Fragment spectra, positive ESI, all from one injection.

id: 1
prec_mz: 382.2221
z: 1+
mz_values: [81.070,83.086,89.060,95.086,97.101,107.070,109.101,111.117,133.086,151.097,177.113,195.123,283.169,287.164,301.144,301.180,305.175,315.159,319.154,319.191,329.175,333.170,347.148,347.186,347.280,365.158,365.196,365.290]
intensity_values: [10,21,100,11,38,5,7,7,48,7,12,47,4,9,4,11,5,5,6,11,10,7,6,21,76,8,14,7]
annotation: ["C6H9+","C6H11+","C4H9O2+","C7H11+","C7H13+","C4H11O3+","C8H13+","C8H15+",null,"C6H15O4+","C8H17O4+","C8H19O5+","C19H23O2+ (loss of CH9NO4)","C18H23O3+ (loss of C2H9NO3)","C18H21O4+ (loss of C2H11NO2)","C19H25O3+ (loss of CH7NO3)","C18H25O4+ (loss of C2H7NO2)","C19H23O4+ (loss of CH9NO2)","C18H23O5+ (loss of C2H9NO)","C19H27O4+ (loss of CH5NO2)","C20H25O4+ (loss of 2 H2O + NH3)","C19H25O5+ (loss of CH7NO)",null,"C20H27O5+ (loss of H2O + NH3)",null,null,"C20H29O6+ (loss of NH3)",null]
Call: Ion C20H32NO6+, likely [M+NH4]+ of C20H28O6; structure open. Confidence 0.98. Retention 470 s.

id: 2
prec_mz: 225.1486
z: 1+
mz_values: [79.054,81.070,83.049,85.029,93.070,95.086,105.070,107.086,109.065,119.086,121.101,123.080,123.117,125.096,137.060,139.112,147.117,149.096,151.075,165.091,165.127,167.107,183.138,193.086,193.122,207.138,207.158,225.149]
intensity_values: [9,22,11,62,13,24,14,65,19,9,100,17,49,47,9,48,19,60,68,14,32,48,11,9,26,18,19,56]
annotation: ["C6H7+","C6H9+","C5H7O+","C4H5O2+","C7H9+","C7H11+","C8H9+","C8H11+","C7H9O+","C9H11+","C9H13+","C8H11O+","C9H15+","C8H13O+","C8H9O2+ (loss of C5H12O)","C9H15O+ (loss of C4H6O2)","C11H15+ (loss of C2H6O3)","C10H13O+ (loss of C3H8O2)","C9H11O2+ (loss of C4H10O)","C10H13O2+ (loss of C3H8O)","C11H17O+ (loss of C2H4O2)","C10H15O2+ (loss of C3H6O)","C11H19O2+ (loss of C2H2O)",null,"C12H17O2+ (loss of CH4O)","C13H19O2+ (loss of H2O)",null,"C13H21O3+ (precursor)"]
Call: The ion is C13H21O3+. Confidence 1.00. Retention 473 s.

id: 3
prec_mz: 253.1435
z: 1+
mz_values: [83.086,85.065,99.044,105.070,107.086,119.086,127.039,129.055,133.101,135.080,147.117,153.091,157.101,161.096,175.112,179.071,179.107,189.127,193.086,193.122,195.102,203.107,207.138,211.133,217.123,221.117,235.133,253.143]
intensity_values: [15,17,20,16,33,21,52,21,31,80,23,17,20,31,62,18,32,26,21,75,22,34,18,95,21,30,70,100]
annotation: ["C6H11+","C5H9O+","C5H7O2+","C8H9+","C8H11+","C9H11+","C6H7O3+","C6H9O3+",null,"C9H11O+","C11H15+","C9H13O2+","C12H13+ (loss of C2H8O4)","C11H13O+ (loss of C3H8O3)","C12H15O+ (loss of C2H6O3)","C10H11O3+ (loss of C4H10O)","C11H15O2+ (loss of C3H6O2)","C13H17O+ (loss of CH2O2 + H2O)","C11H13O3+ (loss of C3H8O)","C12H17O2+ (loss of C2H4O2)","C11H15O3+ (loss of C3H6O)","C13H15O2+ (loss of CH6O2)","C13H19O2+ (loss of CH2O2)","C12H19O3+ (loss of C2H2O)","C14H17O2+ (loss of 2 H2O)","C13H17O3+ (loss of CH4O)","C14H19O3+ (loss of H2O)","C14H21O4+ (precursor)"]
Call: The ion is C14H21O4+. Confidence 1.00. Retention 474 s.

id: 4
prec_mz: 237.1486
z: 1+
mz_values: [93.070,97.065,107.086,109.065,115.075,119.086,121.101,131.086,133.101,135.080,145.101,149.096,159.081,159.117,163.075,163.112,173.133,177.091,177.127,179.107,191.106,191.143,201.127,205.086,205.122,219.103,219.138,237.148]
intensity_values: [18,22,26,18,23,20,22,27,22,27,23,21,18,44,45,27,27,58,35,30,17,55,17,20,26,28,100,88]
annotation: ["C7H9+","C6H9O+","C8H11+","C7H9O+","C6H11O2+","C9H11+","C9H13+","C10H11+",null,"C9H11O+","C11H13+ (loss of C3H8O3)","C10H13O+ (loss of C4H8O2)","C11H11O+ (loss of C3H10O2)","C12H15+ (loss of C2H6O3)","C10H11O2+ (loss of C4H10O)","C11H15O+ (loss of C3H6O2)","C13H17+ (loss of CH2O2 + H2O)","C11H13O2+ (loss of C3H8O)","C12H17O+ (loss of C2H4O2)","C11H15O2+ (loss of C3H6O)","C12H15O2+ (loss of C2H6O)","C13H19O+ (loss of CH2O2)","C14H17O+ (loss of 2 H2O)",null,"C13H17O2+ (loss of CH4O)",null,"C14H19O2+ (loss of H2O)","C14H21O3+ (precursor)"]
Call: Ion C14H21O3+, likely [M+H]+ of C14H20O3; structure open. Confidence 0.84. Retention 475 s.

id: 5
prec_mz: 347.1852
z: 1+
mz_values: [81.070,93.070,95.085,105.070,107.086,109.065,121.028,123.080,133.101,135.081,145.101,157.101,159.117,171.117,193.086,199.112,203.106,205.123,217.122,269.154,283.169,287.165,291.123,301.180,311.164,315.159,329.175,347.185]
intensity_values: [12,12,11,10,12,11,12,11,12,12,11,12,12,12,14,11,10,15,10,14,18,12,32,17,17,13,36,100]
annotation: ["C6H9+","C7H9+","C7H11+","C8H9+","C8H11+","C7H9O+","C7H5O2+","C8H11O+",null,"C9H11O+","C11H13+","C12H13+","C12H15+","C13H15+","C11H13O3+","C14H15O+","C13H15O2+","C13H17O2+","C14H17O2+","C18H21O2+ (loss of C2H6O3)","C19H23O2+ (loss of CH2O2 + H2O)","C18H23O3+ (loss of C2H4O2)","C16H19O5+ (loss of C4H8)","C19H25O3+ (loss of CH2O2)","C20H23O3+ (loss of 2 H2O)","C19H23O4+ (loss of CH4O)","C20H25O4+ (loss of H2O)","C20H27O5+ (precursor)"]
Call: The ion is C20H27O5+. Confidence 1.00. Retention 475 s.

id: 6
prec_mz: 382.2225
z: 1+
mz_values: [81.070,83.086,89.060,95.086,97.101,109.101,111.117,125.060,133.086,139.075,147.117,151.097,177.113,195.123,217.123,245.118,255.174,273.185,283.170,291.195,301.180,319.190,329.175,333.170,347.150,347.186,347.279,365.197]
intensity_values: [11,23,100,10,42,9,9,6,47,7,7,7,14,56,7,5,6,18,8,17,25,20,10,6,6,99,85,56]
annotation: ["C6H9+","C6H11+","C4H9O2+","C7H11+","C7H13+","C8H13+","C8H15+","C7H9O2+",null,"C8H11O2+","C11H15+","C6H15O4+","C8H17O4+","C8H19O5+","C14H17O2+",null,"C18H23O+","C18H25O2+","C19H23O2+ (loss of CH9NO4)","C18H27O3+ (loss of C2H5NO3)","C19H25O3+ (loss of CH7NO3)","C19H27O4+ (loss of CH5NO2)","C20H25O4+ (loss of 2 H2O + NH3)","C19H25O5+ (loss of CH7NO)",null,"C20H27O5+ (loss of H2O + NH3)",null,"C20H29O6+ (loss of NH3)"]
Call: Ion C20H32NO6+, likely [M+NH4]+ of C20H28O6; structure open. Confidence 0.99. Retention 476 s.

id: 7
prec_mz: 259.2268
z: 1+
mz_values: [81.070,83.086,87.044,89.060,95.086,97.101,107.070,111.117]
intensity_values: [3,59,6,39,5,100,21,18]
annotation: [null,"C6H11+","C4H7O2+",null,"C7H11+","C7H13+","C4H11O3+","C8H15+"]
Call: Ion C15H31O3+, likely [M+H]+ of C15H30O3; structure open. Confidence 0.97. Retention 477 s.

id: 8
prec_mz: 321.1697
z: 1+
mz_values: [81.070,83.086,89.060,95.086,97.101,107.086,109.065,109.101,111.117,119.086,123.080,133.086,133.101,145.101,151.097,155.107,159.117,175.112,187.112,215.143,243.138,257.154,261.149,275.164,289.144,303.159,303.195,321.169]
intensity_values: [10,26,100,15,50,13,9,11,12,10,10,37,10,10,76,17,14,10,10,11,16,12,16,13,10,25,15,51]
annotation: ["C6H9+","C6H11+",null,"C7H11+","C7H13+","C8H11+","C7H9O+","C8H13+","C8H15+","C9H11+","C8H11O+",null,null,"C11H13+","C6H15O4+","C9H15O2+","C12H15+","C12H15O+","C13H15O+","C15H19O+","C16H19O2+ (loss of C2H6O3)","C17H21O2+ (loss of CH2O2 + H2O)","C16H21O3+ (loss of C2H4O2)","C17H23O3+ (loss of CH2O2)","C17H21O4+ (loss of CH4O)","C18H23O4+ (loss of H2O)",null,"C18H25O5+ (precursor)"]
Call: The ion is C18H25O5+. Confidence 0.99. Retention 477 s.

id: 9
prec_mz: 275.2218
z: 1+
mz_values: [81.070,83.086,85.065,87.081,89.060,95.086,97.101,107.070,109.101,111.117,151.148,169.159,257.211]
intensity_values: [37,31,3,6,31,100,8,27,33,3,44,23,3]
annotation: ["C6H9+","C6H11+",null,"C5H11O+",null,"C7H11+","C7H13+","C4H11O3+","C8H13+",null,"C11H19+","C11H21O+",null]
Call: The ion is C15H31O4+. Confidence 1.00. Retention 478 s.

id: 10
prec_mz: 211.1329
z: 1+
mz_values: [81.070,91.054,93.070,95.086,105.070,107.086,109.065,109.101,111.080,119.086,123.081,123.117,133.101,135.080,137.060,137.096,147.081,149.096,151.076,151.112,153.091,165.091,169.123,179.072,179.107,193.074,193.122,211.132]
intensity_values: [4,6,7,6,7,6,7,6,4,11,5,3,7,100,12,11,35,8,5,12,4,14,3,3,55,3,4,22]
annotation: ["C6H9+","C7H7+","C7H9+","C7H11+","C8H9+","C8H11+","C7H9O+","C8H13+","C7H11O+","C9H11+ (loss of C3H8O3)","C8H11O+ (loss of C4H8O2)",null,null,"C9H11O+ (loss of C3H8O2)","C8H9O2+ (loss of C4H10O)","C9H13O+ (loss of C3H6O2)","C10H11O+ (loss of C2H8O2)","C10H13O+ (loss of C2H6O2)","C9H11O2+ (loss of C3H8O)","C10H15O+ (loss of C2H4O2)","C9H13O2+ (loss of C3H6O)","C10H13O2+ (loss of C2H6O)",null,null,"C11H15O2+ (loss of CH4O)",null,null,"C12H19O3+ (precursor)"]
Call: The ion is C12H19O3+. Confidence 1.00. Retention 479 s.

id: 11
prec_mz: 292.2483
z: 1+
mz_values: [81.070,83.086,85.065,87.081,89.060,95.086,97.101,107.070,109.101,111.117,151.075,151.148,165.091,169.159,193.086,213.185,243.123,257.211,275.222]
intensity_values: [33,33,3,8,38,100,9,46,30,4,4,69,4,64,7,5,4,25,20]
annotation: ["C6H9+","C6H11+",null,"C5H11O+",null,"C7H11+","C7H13+","C4H11O3+","C8H13+",null,null,"C11H19+",null,null,null,"C13H25O2+ (loss of C2H9NO2)",null,"C15H29O3+ (loss of H2O + NH3)","C15H31O4+ (loss of NH3)"]
Call: Ion C15H34NO4+, likely [M+NH4]+ of C15H30O4; structure open. Confidence 0.97. Retention 479 s.

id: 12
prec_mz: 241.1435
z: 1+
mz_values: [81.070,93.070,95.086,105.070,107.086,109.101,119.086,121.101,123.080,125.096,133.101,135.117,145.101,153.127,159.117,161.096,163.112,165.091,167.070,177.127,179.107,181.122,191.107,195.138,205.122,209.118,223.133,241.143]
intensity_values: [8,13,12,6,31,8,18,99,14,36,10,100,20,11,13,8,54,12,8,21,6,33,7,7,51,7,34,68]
annotation: ["C6H9+","C7H9+","C7H11+","C8H9+","C8H11+","C8H13+","C9H11+","C9H13+","C8H11O+","C8H13O+",null,"C10H15+","C11H13+ (loss of C2H8O4)","C10H17O+ (loss of C3H4O3)","C12H15+ (loss of CH6O4)","C11H13O+ (loss of C2H8O3)","C11H15O+ (loss of C2H6O3)","C10H13O2+ (loss of C3H8O2)","C9H11O3+ (loss of C4H10O)","C12H17O+ (loss of CH2O2 + H2O)","C11H15O2+ (loss of C2H6O2)","C11H17O2+ (loss of C2H4O2)","C12H15O2+ (loss of CH6O2)","C12H19O2+ (loss of CH2O2)","C13H17O2+ (loss of 2 H2O)","C12H17O3+ (loss of CH4O)","C13H19O3+ (loss of H2O)","C13H21O4+ (precursor)"]
Call: Ion C13H21O4+, likely [M+H]+ of C13H20O4; structure open. Confidence 0.96. Retention 480 s.

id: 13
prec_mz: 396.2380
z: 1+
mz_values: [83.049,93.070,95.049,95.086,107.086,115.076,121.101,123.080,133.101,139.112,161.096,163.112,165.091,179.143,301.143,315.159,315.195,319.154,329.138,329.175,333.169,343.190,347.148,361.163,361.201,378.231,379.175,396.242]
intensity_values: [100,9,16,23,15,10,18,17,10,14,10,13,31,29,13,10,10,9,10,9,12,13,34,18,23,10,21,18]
annotation: ["C5H7O+","C7H9+","C6H7O+","C7H11+","C8H11+","C6H11O2+","C9H13+","C8H11O+",null,"C9H15O+","C11H13O+","C11H15O+","C10H13O2+","C12H19O+","C18H21O4+ (loss of C3H13NO2)","C19H23O4+ (loss of C2H11NO2)","C20H27O3+ (loss of CH7NO3)","C18H23O5+ (loss of C3H11NO)",null,"C20H25O4+ (loss of CH9NO2)","C19H25O5+ (loss of C2H9NO)","C21H27O4+ (loss of 2 H2O + NH3)",null,null,"C21H29O5+ (loss of H2O + NH3)",null,null,"C21H34NO6+ (precursor)"]
Call: The ion is C21H34NO6+. Confidence 1.00. Retention 481 s.

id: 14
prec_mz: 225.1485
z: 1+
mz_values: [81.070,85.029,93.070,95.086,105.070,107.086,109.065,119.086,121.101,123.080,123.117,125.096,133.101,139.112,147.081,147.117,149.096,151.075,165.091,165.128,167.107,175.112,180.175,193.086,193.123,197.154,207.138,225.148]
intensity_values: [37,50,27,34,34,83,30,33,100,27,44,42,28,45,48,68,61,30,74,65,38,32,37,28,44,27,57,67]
annotation: ["C6H9+","C4H5O2+","C7H9+","C7H11+","C8H9+","C8H11+","C7H9O+","C9H11+","C9H13+","C8H11O+","C9H15+","C8H13O+",null,"C9H15O+ (loss of C4H6O2)","C10H11O+ (loss of C3H10O2)","C11H15+ (loss of C2H6O3)","C10H13O+ (loss of C3H8O2)","C9H11O2+ (loss of C4H10O)","C10H13O2+ (loss of C3H8O)","C11H17O+ (loss of C2H4O2)","C10H15O2+ (loss of C3H6O)","C12H15O+ (loss of CH6O2)",null,null,"C12H17O2+ (loss of CH4O)","C12H21O2+ (loss of CO)","C13H19O2+ (loss of H2O)","C13H21O3+ (precursor)"]
Call: Ion C13H21O3+, likely [M+H]+ of C13H20O3; structure open. Confidence 0.77. Retention 482 s.

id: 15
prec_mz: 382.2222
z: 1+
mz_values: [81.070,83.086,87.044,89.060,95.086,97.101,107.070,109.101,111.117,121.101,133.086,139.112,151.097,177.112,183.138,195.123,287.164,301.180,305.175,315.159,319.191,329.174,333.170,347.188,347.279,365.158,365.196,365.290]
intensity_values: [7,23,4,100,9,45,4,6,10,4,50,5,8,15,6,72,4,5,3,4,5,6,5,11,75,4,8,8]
annotation: ["C6H9+","C6H11+","C4H7O2+","C4H9O2+","C7H11+","C7H13+","C4H11O3+","C8H13+","C8H15+",null,null,"C9H15O+","C6H15O4+","C8H17O4+","C11H19O2+","C8H19O5+","C18H23O3+ (loss of C2H9NO3)","C19H25O3+ (loss of CH7NO3)",null,null,"C19H27O4+ (loss of CH5NO2)","C20H25O4+ (loss of 2 H2O + NH3)","C19H25O5+ (loss of CH7NO)",null,null,null,"C20H29O6+ (loss of NH3)",null]
Call: Ion C20H32NO6+, likely [M+NH4]+ of C20H28O6; structure open. Confidence 0.97. Retention 482 s.

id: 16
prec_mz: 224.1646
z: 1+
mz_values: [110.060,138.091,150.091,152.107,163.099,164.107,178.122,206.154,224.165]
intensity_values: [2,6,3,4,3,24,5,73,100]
annotation: [null,"C8H12NO+ (loss of C5H10O)",null,"C9H14NO+ (loss of C4H8O)",null,"C10H14NO+ (loss of C3H8O)","C11H16NO+ (loss of C2H6O)","C13H20NO+ (loss of H2O)","C13H22NO2+ (precursor)"]
Call: Ion C13H22NO2+, likely [M+H]+ of C13H21NO2; structure open. Confidence 0.85. Retention 484 s.

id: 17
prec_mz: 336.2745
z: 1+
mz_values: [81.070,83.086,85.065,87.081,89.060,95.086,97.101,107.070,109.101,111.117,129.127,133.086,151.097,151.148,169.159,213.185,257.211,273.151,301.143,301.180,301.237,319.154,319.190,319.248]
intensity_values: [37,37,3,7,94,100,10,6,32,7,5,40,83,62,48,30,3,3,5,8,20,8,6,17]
annotation: ["C6H9+","C6H11+",null,"C5H11O+",null,"C7H11+","C7H13+","C4H11O3+","C8H13+","C8H15+","C8H17O+",null,"C6H15O4+","C11H19+","C11H21O+",null,null,null,null,null,"C17H33O4+ (loss of H2O + NH3)",null,null,"C17H35O5+ (loss of NH3)"]
Call: Ion C17H38NO5+, likely [M+NH4]+ of C17H34O5; structure open. Confidence 0.99. Retention 484 s.

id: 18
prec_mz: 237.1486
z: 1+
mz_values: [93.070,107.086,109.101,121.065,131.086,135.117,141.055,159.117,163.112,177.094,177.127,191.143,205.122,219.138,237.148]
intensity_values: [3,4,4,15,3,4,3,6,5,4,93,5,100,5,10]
annotation: [null,null,null,null,null,"C10H15+",null,"C12H15+ (loss of C2H6O3)","C11H15O+ (loss of C3H6O2)",null,"C12H17O+ (loss of C2H4O2)",null,"C13H17O2+ (loss of CH4O)",null,"C14H21O3+ (precursor)"]
Call: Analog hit: 2,6-Dimethoxy-4-methylphenol | COc1cc(C)cc(OC)c1O | [M+H]+ | delta +68.0626 | +C5H8. Likely C14H20O3, observed as [M+H]+. The scaffold is a hypothesis. Retention 485 s.

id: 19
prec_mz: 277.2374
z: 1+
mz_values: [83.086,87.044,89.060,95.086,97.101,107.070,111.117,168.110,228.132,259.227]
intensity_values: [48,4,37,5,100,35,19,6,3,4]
annotation: ["C6H11+","C4H7O2+",null,"C7H11+","C7H13+","C4H11O3+","C8H15+",null,null,"C15H31O3+ (loss of H2O)"]
Call: Ion C15H33O4+, likely [M+H]+ of C15H32O4; structure open. Confidence 0.98. Retention 486 s.
Structure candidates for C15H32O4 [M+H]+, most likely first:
  OCCCCCCCCCCCOCCOCCO (in silico) 7%
  1-[2-(2-hydroxyethoxy)ethoxy]undecan-2-ol, CCCCCCCCCC(O)COCCOCCO 6%
  something else 87%

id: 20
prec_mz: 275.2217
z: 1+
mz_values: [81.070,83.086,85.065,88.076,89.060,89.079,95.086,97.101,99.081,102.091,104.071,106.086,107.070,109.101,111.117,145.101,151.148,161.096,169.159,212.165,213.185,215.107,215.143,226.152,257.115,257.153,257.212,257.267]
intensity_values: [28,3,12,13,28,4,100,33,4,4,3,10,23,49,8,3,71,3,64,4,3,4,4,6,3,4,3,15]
annotation: ["C6H9+",null,"C5H9O+",null,null,null,"C7H11+","C7H13+",null,null,null,null,"C4H11O3+","C8H13+","C8H15+",null,"C11H19+",null,"C11H21O+",null,null,null,null,null,null,null,null,null]
Call: The ion is C15H31O4+. Confidence 1.00. Retention 487 s.

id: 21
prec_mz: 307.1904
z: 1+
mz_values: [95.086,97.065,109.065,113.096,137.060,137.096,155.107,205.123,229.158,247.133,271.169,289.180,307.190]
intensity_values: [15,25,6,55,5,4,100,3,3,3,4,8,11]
annotation: ["C7H11+","C6H9O+","C7H9O+","C7H13O+","C8H9O2+","C9H13O+","C9H15O2+",null,null,null,null,"C18H25O3+ (loss of H2O)","C18H27O4+ (precursor)"]
Call: The ion is C18H27O4+. Confidence 1.00. Retention 488 s.

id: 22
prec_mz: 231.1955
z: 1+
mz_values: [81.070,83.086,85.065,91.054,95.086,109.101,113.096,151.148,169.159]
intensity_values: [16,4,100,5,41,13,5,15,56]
annotation: ["C6H9+","C6H11+","C5H9O+","C7H7+","C7H11+","C8H13+","C7H13O+","C11H19+ (loss of C2H8O3)","C11H21O+ (loss of C2H6O2)"]
Call: Ion C13H27O3+, likely [M+H]+ of C13H26O3; structure open. Confidence 0.94. Retention 490 s.

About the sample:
Source given for the study: Ocean Environmental Samples
MS platform: Q Exactive
Run details: method: Q Exactive LC-MS
Study: 220420 PlumesBlooms EnvMetabOrbi
Keywords: Ocean
